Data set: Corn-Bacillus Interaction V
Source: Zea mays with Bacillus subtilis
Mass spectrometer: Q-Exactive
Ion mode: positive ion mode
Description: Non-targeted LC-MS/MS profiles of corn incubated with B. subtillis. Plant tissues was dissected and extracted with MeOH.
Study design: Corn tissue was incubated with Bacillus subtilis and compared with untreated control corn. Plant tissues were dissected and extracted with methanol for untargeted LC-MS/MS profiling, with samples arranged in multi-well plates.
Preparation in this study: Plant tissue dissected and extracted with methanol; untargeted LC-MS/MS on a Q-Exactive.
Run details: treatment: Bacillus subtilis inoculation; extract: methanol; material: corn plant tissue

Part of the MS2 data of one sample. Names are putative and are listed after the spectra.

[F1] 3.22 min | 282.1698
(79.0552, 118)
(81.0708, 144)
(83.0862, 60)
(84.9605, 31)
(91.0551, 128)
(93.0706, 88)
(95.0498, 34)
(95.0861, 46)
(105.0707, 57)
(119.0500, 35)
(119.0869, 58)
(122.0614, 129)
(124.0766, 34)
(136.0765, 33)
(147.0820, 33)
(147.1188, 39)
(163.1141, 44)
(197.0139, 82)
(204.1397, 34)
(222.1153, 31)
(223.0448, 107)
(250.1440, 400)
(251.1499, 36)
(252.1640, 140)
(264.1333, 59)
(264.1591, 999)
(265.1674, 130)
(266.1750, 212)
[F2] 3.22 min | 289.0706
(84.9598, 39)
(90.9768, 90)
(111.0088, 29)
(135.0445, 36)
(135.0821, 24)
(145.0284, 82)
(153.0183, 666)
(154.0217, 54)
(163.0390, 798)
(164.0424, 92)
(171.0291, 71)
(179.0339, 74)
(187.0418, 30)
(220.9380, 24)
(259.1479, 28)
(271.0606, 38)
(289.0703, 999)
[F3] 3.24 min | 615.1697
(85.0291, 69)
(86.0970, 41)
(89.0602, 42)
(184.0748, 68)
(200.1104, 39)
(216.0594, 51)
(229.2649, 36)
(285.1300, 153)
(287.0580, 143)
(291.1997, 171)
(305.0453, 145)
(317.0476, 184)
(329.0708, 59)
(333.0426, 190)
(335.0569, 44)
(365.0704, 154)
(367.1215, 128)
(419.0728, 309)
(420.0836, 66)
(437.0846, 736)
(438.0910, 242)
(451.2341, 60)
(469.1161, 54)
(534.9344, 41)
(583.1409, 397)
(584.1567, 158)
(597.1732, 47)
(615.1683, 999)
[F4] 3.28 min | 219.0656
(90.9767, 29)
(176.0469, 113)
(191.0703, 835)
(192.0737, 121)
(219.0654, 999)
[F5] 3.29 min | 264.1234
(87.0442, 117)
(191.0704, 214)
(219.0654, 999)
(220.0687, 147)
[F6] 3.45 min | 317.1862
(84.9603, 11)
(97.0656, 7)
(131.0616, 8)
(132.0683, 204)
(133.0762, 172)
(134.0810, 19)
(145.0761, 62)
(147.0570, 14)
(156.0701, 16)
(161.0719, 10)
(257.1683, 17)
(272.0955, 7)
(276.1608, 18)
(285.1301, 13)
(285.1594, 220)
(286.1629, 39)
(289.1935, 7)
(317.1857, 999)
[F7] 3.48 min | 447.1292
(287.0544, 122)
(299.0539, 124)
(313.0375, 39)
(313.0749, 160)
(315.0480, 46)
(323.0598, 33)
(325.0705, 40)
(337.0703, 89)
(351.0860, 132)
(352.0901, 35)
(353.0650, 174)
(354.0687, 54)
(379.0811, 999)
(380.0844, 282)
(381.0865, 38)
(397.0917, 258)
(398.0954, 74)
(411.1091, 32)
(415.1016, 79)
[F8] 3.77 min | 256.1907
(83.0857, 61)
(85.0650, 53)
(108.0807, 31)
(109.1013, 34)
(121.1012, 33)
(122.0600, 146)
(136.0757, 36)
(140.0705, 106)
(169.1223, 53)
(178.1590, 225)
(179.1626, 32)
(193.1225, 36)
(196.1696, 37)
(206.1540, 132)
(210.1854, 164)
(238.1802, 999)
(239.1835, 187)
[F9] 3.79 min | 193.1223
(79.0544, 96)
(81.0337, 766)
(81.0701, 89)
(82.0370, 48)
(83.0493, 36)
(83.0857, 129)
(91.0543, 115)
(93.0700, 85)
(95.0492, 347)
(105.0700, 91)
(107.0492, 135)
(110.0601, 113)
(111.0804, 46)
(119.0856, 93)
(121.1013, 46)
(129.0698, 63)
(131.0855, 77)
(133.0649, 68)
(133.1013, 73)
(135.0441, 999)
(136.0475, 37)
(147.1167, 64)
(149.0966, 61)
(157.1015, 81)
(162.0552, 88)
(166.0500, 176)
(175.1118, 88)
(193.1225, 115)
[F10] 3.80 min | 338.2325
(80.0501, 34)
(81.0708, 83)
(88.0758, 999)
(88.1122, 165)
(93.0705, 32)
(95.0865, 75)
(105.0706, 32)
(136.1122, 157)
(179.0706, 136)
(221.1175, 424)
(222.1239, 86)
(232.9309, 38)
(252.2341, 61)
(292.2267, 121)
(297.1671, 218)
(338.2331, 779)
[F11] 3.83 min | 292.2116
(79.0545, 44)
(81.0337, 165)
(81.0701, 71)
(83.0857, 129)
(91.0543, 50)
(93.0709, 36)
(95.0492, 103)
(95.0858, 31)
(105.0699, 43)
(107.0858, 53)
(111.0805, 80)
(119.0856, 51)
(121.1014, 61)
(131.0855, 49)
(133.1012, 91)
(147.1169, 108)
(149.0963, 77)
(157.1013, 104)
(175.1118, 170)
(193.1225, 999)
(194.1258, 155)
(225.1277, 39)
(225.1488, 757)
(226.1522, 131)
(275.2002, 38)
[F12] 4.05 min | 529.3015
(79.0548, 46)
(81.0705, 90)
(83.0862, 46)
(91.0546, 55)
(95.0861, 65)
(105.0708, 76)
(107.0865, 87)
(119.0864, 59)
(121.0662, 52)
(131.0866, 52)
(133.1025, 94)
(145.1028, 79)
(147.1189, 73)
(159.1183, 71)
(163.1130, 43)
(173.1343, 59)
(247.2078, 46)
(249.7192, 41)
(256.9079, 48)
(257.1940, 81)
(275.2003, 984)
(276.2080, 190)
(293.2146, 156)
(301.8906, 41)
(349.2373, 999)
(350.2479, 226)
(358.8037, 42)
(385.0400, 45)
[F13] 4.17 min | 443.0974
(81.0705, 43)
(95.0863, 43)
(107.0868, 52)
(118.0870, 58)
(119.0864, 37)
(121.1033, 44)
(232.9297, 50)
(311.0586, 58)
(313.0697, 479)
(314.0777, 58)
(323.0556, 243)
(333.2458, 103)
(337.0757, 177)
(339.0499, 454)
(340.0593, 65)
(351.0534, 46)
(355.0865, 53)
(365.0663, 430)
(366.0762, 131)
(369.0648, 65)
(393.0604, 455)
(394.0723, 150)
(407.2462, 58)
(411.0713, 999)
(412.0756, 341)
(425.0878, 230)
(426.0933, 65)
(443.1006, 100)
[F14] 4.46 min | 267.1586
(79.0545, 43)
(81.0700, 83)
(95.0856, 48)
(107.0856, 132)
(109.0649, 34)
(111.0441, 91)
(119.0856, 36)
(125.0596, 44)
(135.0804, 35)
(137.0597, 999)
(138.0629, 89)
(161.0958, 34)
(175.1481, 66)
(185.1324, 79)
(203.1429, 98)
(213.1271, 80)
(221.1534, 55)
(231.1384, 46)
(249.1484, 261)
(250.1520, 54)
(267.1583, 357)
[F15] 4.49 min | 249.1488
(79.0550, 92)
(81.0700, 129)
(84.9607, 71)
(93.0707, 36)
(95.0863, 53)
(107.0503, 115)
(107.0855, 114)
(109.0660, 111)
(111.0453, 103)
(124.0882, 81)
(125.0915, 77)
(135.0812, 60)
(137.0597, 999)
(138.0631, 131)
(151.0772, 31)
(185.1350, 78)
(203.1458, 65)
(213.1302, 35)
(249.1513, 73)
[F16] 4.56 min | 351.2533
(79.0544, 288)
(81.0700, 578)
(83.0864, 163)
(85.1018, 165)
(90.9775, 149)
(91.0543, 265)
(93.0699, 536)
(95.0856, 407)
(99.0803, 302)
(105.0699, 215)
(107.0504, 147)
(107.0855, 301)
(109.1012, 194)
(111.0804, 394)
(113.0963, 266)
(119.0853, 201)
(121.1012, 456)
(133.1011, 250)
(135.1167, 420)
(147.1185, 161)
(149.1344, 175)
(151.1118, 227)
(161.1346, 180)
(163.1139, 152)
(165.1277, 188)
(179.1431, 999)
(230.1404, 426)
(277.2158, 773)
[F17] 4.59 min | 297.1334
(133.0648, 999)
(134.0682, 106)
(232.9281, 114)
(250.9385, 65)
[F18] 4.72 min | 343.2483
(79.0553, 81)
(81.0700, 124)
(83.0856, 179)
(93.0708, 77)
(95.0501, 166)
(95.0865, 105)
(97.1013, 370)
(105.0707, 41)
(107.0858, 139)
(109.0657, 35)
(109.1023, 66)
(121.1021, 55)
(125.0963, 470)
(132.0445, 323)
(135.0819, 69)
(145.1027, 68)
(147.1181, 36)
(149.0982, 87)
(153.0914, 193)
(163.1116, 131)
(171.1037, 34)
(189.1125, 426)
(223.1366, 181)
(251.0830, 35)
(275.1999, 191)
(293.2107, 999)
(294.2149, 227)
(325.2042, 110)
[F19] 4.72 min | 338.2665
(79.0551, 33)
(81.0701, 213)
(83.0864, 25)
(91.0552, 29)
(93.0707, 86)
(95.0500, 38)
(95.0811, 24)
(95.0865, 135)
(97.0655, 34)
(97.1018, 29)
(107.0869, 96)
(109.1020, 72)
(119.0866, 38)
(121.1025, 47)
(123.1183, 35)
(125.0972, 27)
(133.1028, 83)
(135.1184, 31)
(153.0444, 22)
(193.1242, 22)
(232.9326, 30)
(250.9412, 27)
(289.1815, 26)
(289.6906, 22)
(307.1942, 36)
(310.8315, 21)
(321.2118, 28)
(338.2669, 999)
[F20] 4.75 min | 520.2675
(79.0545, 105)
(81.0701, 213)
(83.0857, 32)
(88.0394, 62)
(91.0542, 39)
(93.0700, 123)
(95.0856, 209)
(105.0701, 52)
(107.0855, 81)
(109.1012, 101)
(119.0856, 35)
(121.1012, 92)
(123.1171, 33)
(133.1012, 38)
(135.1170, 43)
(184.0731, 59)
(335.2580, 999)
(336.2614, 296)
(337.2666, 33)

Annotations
F1 (282.1698): Ion formula C15H24NO4+; adduct and structure open.
Peak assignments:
- m/z 265.1674 C15H23NO3+•
- m/z 264.1591 C15H22NO3+
- m/z 250.1440 C14H20NO3+
- m/z 105.0707 C8H9+
- m/z 95.0861 C7H11+
- m/z 93.0706 C7H9+
- m/z 91.0551 C7H7+
- m/z 83.0862 C6H11+
- m/z 81.0708 C6H9+
- m/z 79.0552 C6H7+
F2 (289.0706): [M+H]+, C15H12O6, O=C1CC(c2ccc(O)c(O)c2)Oc2cc(O)cc(O)c21, Eriodictyol [level 2] The isomer 3-(3,4-Dihydroxyphenyl)-1-(2,4,6-trihydroxyphenyl)prop-2-en-1-one (O=C(C=Cc1ccc(O)c(O)c1)c1c(O)cc(O)cc1O) fits about as well. Class: Phenylpropanoids and polyketides > Flavonoids.
Peak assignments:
- m/z 289.0703 C15H13O6+ (precursor)
- m/z 271.0606 C15H11O5+
- m/z 179.0339 C9H7O4+
- m/z 171.0291 C7H7O5+
- m/z 163.0390 C9H7O3+
- m/z 153.0183 C7H5O4+
- m/z 145.0284 C9H5O2+
- m/z 135.0445 C8H7O2+
F3 (615.1697): Ion C28H32NaO14+, likely [M+Na]+ of C28H32O14; structure open.
Peak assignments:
- m/z 615.1683 C28H32NaO14+ (precursor)
- m/z 583.1409 C27H28NaO13+
- m/z 437.0846 C21H18NaO9+
- m/z 419.0728 C21H16NaO8+
- m/z 333.0426 C10H14NaO11+
- m/z 317.0476 C10H14NaO10+
- m/z 285.1300 C12H22NaO6+
- m/z 89.0602 C4H9O2+
- m/z 85.0291 C4H5O2+
F4 (219.0656): Ion C12H11O4+, likely [M+H]+ of C12H10O4; structure open.
Ranked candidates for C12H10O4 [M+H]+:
- 9% 4-hydroxy-7-methoxy-3-methylnaphthalene-1,2-dione, COc1ccc2c(c1)C(=O)C(=O)C(C)=C2O
- 5% 5-hydroxy-2-methoxy-7-methylnaphthalene-1,4-dione, COC1=CC(=O)c2c(O)cc(C)cc2C1=O
- 4% 8-Hydroxy-2-methoxy-6-methyl-1,4-naphthoquinone, COC1=CC(=O)c2cc(C)cc(O)c2C1=O
- 82% none of these
Peak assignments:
- m/z 219.0654 C12H11O4+ (precursor)
- m/z 191.0703 C11H11O3+
- m/z 176.0469 C10H8O3+•
F5 (264.1234): Ion formula C14H18NO4+; adduct and structure open.
Peak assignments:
- m/z 219.0654 C12H11O4+
- m/z 191.0704 C11H11O3+
- m/z 87.0442 C4H7O2+
F6 (317.1862): Ion C18H25N2O3+, likely [M+H]+ of C18H24N2O3; structure open.
Ranked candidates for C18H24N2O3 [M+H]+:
- 46% Amquinate, CCCc1cc2c(O)c(C(=O)OC)cnc2cc1N(CC)CC
- 54% none of these
Peak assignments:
- m/z 317.1857 C18H25N2O3+ (precursor)
- m/z 285.1594 C17H21N2O2+
- m/z 276.1608 C16H22NO3+
- m/z 161.0719 C9H9N2O+
- m/z 145.0761 C9H9N2+
- m/z 133.0762 C8H9N2+
- m/z 132.0683 C8H8N2+•
F7 (447.1292): Ion C22H23O10+, likely [M+H]+ of C22H22O10; structure open.
Peak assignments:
- m/z 415.1016 C21H19O9+
- m/z 397.0917 C21H17O8+
- m/z 379.0811 C21H15O7+
- m/z 353.0650 C19H13O7+
- m/z 351.0860 C20H15O6+
- m/z 337.0703 C19H13O6+
- m/z 325.0705 C18H13O6+
- m/z 299.0539 C16H11O6+
- m/z 287.0544 C15H11O6+
F8 (256.1907): Ion C14H26NO3+, likely [M+H]+ of C14H25NO3; structure open.
Peak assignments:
- m/z 238.1802 C14H24NO2+
- m/z 210.1854 C13H24NO+
- m/z 206.1540 C13H20NO+
- m/z 178.1590 C12H20N+
- m/z 169.1223 C10H17O2+
- m/z 140.0705 C7H10NO2+
- m/z 122.0600 C7H8NO+
- m/z 85.0650 C5H9O+
- m/z 83.0857 C6H11+
F9 (193.1223): Ion formula C12H17O2+; adduct and structure open. May be an in-source fragment.
Peak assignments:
- m/z 193.1225 C12H17O2+ (precursor)
- m/z 175.1118 C12H15O+
- m/z 157.1015 C12H13+
- m/z 149.0966 C10H13O+
- m/z 147.1167 C11H15+
- m/z 135.0441 C8H7O2+
- m/z 133.1013 C10H13+
- m/z 133.0649 C9H9O+
- m/z 131.0855 C10H11+
- m/z 129.0698 C10H9+
- m/z 121.1013 C9H13+
- m/z 119.0856 C9H11+
- m/z 111.0804 C7H11O+
- m/z 107.0492 C7H7O+
- m/z 105.0700 C8H9+
- m/z 95.0492 C6H7O+
- m/z 93.0700 C7H9+
- m/z 91.0543 C7H7+
- m/z 83.0857 C6H11+
- m/z 81.0701 C6H9+
- m/z 81.0337 C5H5O+
- m/z 79.0544 C6H7+
F10 (338.2325): Tentative composition C19H32NO4+.
Peak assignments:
- m/z 338.2331 C19H32NO4+ (precursor)
- m/z 292.2267 C18H30NO2+
- m/z 221.1175 C13H17O3+
- m/z 179.0706 C10H11O3+
- m/z 136.1122 C9H14N+
- m/z 88.1122 C5H14N+
- m/z 88.0758 C4H10NO+
- m/z 81.0708 C6H9+
F11 (292.2116): Ion formula C14H30NO5+; adduct and structure open. This ion alone may not settle the call.
Peak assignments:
- m/z 225.1488 C13H21O3+
- m/z 193.1225 C12H17O2+
- m/z 175.1118 C12H15O+
- m/z 157.1013 C12H13+
- m/z 149.0963 C10H13O+
- m/z 147.1169 C11H15+
- m/z 133.1012 C10H13+
- m/z 131.0855 C10H11+
- m/z 121.1014 C9H13+
- m/z 119.0856 C9H11+
- m/z 111.0805 C7H11O+
- m/z 107.0858 C8H11+
- m/z 105.0699 C8H9+
- m/z 95.0492 C6H7O+
- m/z 91.0543 C7H7+
- m/z 83.0857 C6H11+
- m/z 81.0701 C6H9+
- m/z 81.0337 C5H5O+
- m/z 79.0545 C6H7+
F12 (529.3015): Ion C27H45O10+, likely [M+H]+ of C27H44O10; structure open. Likely class: Fatty Acyls.
Ranked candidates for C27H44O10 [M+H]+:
- 13% CCC=CCC1C(=O)C=CC1CCCCCCCC(=O)OCC(O)COC1OC(CO)C(O)C(O)C1O
- 87% none of these
Peak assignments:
- m/z 349.2373 C21H33O4+
- m/z 276.2080 C18H28O2+•
- m/z 275.2003 C18H27O2+
- m/z 119.0864 C9H11+
- m/z 105.0708 C8H9+
- m/z 95.0861 C7H11+
- m/z 91.0546 C7H7+
- m/z 83.0862 C6H11+
- m/z 81.0705 C6H9+
- m/z 79.0548 C6H7+
F13 (443.0974): Ion C22H19O10+, likely [M+H]+ of C22H18O10; structure open.
Peak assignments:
- m/z 443.1006 C22H19O10+ (precursor)
- m/z 425.0878 C22H17O9+
- m/z 411.0713 C21H15O9+
- m/z 393.0604 C21H13O8+
- m/z 365.0663 C20H13O7+
- m/z 339.0499 C18H11O7+
- m/z 323.0556 C18H11O6+
- m/z 313.0697 C17H13O6+
- m/z 95.0863 C7H11+
- m/z 81.0705 C6H9+
F14 (267.1586): Ion formula C15H23O4+; adduct and structure open.
Peak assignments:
- m/z 267.1583 C15H23O4+ (precursor)
- m/z 249.1484 C15H21O3+
- m/z 231.1384 C15H19O2+
- m/z 221.1534 C14H21O2+
- m/z 213.1271 C15H17O+
- m/z 203.1429 C14H19O+
- m/z 185.1324 C14H17+
- m/z 175.1481 C13H19+
- m/z 137.0597 C8H9O2+
- m/z 125.0596 C7H9O2+
- m/z 111.0441 C6H7O2+
- m/z 107.0856 C8H11+
- m/z 95.0856 C7H11+
- m/z 81.0700 C6H9+
- m/z 79.0545 C6H7+
F15 (249.1488): Ion formula C15H21O3+; adduct and structure open. May be an in-source fragment.
Peak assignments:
- m/z 249.1513 C15H21O3+ (precursor)
- m/z 137.0597 C8H9O2+
- m/z 135.0812 C9H11O+
- m/z 107.0855 C8H11+
- m/z 95.0863 C7H11+
- m/z 81.0700 C6H9+
- m/z 79.0550 C6H7+
F16 (351.2533): Ion formula C21H35O4+; adduct and structure open.
Peak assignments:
- m/z 277.2158 C18H29O2+
- m/z 179.1431 C12H19O+
- m/z 165.1277 C11H17O+
- m/z 151.1118 C10H15O+
- m/z 135.1167 C10H15+
- m/z 133.1011 C10H13+
- m/z 121.1012 C9H13+
- m/z 119.0853 C9H11+
- m/z 113.0963 C7H13O+
- m/z 111.0804 C7H11O+
- m/z 109.1012 C8H13+
- m/z 107.0855 C8H11+
- m/z 105.0699 C8H9+
- m/z 99.0803 C6H11O+
- m/z 95.0856 C7H11+
- m/z 93.0699 C7H9+
- m/z 91.0543 C7H7+
- m/z 85.1018 C6H13+
- m/z 83.0864 C6H11+
- m/z 81.0700 C6H9+
- m/z 79.0544 C6H7+
F17 (297.1334): Ion C15H21O6+, likely [M+H]+ of C15H20O6; structure open.
Peak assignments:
- m/z 133.0648 C9H9O+
F18 (343.2483): Ion C19H35O5+, likely [M+H]+ of C19H34O5; structure open. Likely class: Fatty Acyls.
Peak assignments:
- m/z 293.2107 C18H29O3+
- m/z 275.1999 C18H27O2+
- m/z 189.1125 C9H17O4+
- m/z 163.1116 C11H15O+
- m/z 153.0914 C9H13O2+
- m/z 125.0963 C8H13O+
- m/z 121.1021 C9H13+
- m/z 107.0858 C8H11+
- m/z 105.0707 C8H9+
- m/z 97.1013 C7H13+
- m/z 95.0865 C7H11+
- m/z 95.0501 C6H7O+
- m/z 93.0708 C7H9+
- m/z 83.0856 C6H11+
- m/z 81.0700 C6H9+
F19 (338.2665): Ion formula C18H37NNaO3+; adduct and structure open. This ion alone may not settle the call.
Peak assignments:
- m/z 338.2669 C18H37NNaO3+ (precursor)
- m/z 109.1020 C8H13+
- m/z 97.1018 C7H13+
- m/z 97.0655 C6H9O+
- m/z 95.0865 C7H11+
- m/z 95.0500 C6H7O+
- m/z 93.0707 C7H9+
- m/z 91.0552 C7H7+
- m/z 83.0864 C6H11+
- m/z 81.0701 C6H9+
- m/z 79.0551 C6H7+
F20 (520.2675): Ion formula C24H43NO9P+; adduct and structure open. Likely class: Glycerophospholipids.
Peak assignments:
- m/z 335.2580 C21H35O3+
- m/z 184.0731 C5H15NO4P+
- m/z 135.1170 C10H15+
- m/z 121.1012 C9H13+
- m/z 109.1012 C8H13+
- m/z 107.0855 C8H11+
- m/z 105.0701 C8H9+
- m/z 95.0856 C7H11+
- m/z 93.0700 C7H9+
- m/z 88.0394 C3H6NO2+
- m/z 81.0701 C6H9+
- m/z 79.0545 C6H7+
